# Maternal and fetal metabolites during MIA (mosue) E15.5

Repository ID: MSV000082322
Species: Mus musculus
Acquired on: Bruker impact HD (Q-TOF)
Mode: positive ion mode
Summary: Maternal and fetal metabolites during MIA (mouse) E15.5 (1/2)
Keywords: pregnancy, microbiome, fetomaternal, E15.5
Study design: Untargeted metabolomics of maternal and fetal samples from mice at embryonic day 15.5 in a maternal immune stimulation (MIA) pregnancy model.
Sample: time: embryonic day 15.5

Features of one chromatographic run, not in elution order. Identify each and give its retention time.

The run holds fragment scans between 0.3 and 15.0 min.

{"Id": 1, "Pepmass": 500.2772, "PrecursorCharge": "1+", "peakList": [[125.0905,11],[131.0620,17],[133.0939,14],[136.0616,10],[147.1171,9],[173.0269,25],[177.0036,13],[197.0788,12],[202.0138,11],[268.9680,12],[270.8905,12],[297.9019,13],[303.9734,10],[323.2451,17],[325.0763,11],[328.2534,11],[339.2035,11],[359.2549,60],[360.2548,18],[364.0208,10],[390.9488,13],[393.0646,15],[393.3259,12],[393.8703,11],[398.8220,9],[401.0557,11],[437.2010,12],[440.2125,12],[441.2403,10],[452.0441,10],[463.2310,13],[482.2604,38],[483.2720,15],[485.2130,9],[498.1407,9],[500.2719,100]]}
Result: Level 3: LPE 20:5 | C25H42NO7P | [M+H]+. Double-bond position and branching are not determined. Observed at 7.8 min.
Assigned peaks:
- 147.1171 C11H15+
- 197.0788 C10H13O4+
- 323.2451 C19H33NO3+•
- 359.2549 C23H35O3+
- 441.2403 C23H38O6P+ (C2H5NO lost)
- 483.2720 C25H42NO6P+•
- 500.2719 C25H43NO7P+ precursor

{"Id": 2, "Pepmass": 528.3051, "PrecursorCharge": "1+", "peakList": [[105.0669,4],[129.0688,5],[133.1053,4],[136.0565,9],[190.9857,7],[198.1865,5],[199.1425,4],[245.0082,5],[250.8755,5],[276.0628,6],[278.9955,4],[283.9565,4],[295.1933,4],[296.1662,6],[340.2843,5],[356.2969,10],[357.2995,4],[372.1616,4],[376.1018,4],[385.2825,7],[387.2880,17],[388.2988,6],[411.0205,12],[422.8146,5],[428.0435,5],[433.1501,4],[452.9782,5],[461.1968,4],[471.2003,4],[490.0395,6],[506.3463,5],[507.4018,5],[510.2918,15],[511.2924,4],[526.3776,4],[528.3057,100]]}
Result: Lipid: LPE 22:5 (C27H46NO7P, [M+H]+). Observed at 8.5 min.
Assigned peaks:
- 129.0688 C10H9+
- 340.2843 C20H38NO3+
- 385.2825 C22H42O3P+
- 387.2880 C25H39O3+
- 528.3057 C27H47NO7P+ precursor

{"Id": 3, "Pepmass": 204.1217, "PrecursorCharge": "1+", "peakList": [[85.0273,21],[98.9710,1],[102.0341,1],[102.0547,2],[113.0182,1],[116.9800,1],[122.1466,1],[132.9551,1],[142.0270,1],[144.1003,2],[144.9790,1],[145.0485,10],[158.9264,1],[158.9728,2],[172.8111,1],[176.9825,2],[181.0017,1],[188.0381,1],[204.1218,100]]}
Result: The ion is C9H18NO4+. (p = 1.00). Observed at 0.3 min.
Assigned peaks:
- 85.0273 C4H5O2+
- 102.0341 C7H4N+
- 102.0547 C4H8NO2+
- 144.1003 C7H14NO2+ (C2H4O2 lost)
- 145.0485 C6H9O4+ (C3H9N lost)
- 204.1218 C9H18NO4+ precursor
Structure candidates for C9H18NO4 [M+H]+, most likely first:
- Acetylcarnitine, CC(=O)OC(CC(=O)O)C[N+](C)(C)C: 30%
- something else: 70%

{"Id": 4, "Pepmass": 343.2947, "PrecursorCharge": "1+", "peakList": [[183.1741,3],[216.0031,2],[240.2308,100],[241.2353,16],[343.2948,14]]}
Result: The ion is C19H39N2O3+. Likely class: Carboxylic acids and derivatives. (p = 1.00). Observed at 6.7 min.
Assigned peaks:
- 240.2308 C15H30NO+
- 343.2948 C19H39N2O3+ precursor

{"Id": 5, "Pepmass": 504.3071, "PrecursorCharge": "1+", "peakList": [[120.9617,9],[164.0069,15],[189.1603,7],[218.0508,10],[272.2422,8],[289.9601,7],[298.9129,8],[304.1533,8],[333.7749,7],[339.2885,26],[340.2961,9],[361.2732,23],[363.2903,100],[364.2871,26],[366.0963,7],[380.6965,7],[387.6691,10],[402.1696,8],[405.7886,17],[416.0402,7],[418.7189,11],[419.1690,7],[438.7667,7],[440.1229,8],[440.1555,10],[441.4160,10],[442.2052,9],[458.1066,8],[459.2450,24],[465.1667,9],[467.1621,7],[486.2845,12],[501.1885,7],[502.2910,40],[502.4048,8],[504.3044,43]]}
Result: Lipid: LPE 20:3 (C25H46NO7P, [M+H]+). The chain is known only by its carbons and double bonds. Observed at 8.5 min.
Assigned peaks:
- 339.2885 C21H39O3+
- 361.2732 C23H37O3+
- 363.2903 C23H39O3+
- 504.3044 C25H47NO7P+ precursor

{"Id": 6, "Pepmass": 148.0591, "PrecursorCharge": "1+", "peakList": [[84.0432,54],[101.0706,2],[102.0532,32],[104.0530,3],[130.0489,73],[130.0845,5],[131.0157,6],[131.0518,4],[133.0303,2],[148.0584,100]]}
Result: C5H9NO4, seen as [M+H]+; assigned to glutamic acid, NC(CCC(=O)O)C(=O)O. Likely class: Carboxylic acids and derivatives. (p = 0.95). Observed at 0.3 min.
Assigned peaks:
- 84.0432 C4H6NO+ (CH2O2 + H2O lost)
- 130.0489 C5H8NO3+ (H2O lost)
- 148.0584 C5H10NO4+ precursor
Structure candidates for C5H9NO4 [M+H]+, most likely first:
- glutamic acid, NC(CCC(=O)O)C(=O)O: 95%
- something else: 5%

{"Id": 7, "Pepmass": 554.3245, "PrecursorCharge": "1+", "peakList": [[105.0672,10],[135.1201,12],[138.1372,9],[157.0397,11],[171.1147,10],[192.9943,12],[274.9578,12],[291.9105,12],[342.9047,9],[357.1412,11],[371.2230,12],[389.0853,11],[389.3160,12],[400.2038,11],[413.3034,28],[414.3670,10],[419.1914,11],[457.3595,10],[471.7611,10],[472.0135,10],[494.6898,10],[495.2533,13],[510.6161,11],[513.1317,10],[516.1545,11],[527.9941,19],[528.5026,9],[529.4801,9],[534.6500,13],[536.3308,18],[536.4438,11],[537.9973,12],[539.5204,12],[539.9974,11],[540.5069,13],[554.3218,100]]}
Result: Level 3: LPE 24:6 | C29H48NO7P | [M+H]+. Observed at 8.7 min.
Assigned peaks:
- 413.3034 C27H41O3+
- 554.3218 C29H49NO7P+ precursor

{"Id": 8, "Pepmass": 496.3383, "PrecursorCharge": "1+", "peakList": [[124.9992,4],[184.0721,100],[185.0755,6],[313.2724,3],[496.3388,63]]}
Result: The ion is C24H51NO7P+. Likely class: Glycerophospholipids. (p = 0.99). Observed at 8.3 min.
Assigned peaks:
- 124.9992 C2H6O4P+
- 184.0721 C5H15NO4P+
- 496.3388 C24H51NO7P+ precursor

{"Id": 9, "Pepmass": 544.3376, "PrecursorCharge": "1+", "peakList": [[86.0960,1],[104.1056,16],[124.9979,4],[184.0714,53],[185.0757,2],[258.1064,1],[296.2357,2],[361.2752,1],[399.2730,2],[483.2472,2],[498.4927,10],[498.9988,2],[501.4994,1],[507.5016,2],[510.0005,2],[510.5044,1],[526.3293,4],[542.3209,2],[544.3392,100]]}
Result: Lipid: LPC 20:4 (C28H50NO7P, [M+H]+). Observed at 8.2 min.
Assigned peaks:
- 104.1056 C5H14NO+
- 184.0714 C5H15NO4P+
- 526.3293 C28H49NO6P+ (H2O lost)
- 544.3392 C28H51NO7P+ precursor

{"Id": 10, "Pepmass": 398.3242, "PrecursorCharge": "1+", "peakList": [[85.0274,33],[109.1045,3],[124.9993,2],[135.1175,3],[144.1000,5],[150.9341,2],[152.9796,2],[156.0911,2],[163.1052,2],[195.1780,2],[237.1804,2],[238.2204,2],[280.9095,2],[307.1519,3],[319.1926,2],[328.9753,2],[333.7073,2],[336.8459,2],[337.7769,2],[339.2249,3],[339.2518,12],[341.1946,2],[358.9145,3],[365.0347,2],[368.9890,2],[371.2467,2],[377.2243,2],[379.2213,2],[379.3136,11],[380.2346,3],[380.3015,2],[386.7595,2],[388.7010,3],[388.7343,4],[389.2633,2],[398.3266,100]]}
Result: Lipid: CAR 16:1 (C23H43NO4, [M+H]+). The chain is known only by its carbons and double bonds. Observed at 8.2 min.
Assigned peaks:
- 85.0274 C4H5O2+
- 339.2518 C20H35O4+ (C3H9N lost)
- 398.3266 C23H44NO4+ precursor

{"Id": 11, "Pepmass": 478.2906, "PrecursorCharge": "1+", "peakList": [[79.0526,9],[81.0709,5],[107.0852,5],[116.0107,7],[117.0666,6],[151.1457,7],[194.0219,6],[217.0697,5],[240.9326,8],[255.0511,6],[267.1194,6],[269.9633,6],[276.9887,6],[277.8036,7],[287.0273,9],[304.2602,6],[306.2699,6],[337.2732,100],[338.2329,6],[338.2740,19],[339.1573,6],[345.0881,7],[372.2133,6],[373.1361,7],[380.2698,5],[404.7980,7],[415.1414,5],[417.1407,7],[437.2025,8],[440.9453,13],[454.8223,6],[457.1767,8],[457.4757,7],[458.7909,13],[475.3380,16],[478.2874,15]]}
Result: Lipid: LPE 18:2 (C23H44NO7P, [M+H]+). Observed at 8.0 min.
Assigned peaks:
- 107.0852 C8H11+
- 337.2732 C21H37O3+
- 338.2329 C19H32NO4+
- 339.1573 C14H28O7P+
- 372.2133 C15H35NO7P+
- 478.2874 C23H45NO7P+ precursor

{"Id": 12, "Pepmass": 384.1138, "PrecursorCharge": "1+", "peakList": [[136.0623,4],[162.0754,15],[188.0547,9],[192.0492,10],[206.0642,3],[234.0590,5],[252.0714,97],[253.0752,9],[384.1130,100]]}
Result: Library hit: S-N6-succinyladenosine; C14H17N5O8; [M+H]+; O=C(O)CC(Nc1ncnc2c1ncn2C1OC(CO)C(O)C1O)C(=O)O. Observed at 3.3 min.
Assigned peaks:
- 162.0754 C6H12NO4+
- 192.0492 C6H10NO6+
- 206.0642 C7H12NO6+
- 234.0590 C8H12NO7+
- 252.0714 C9H10N5O4+ from *n1cnc2c(NC(CC(=O)O)C(=O)O)ncnc21
- 384.1130 C14H18N5O8+ precursor
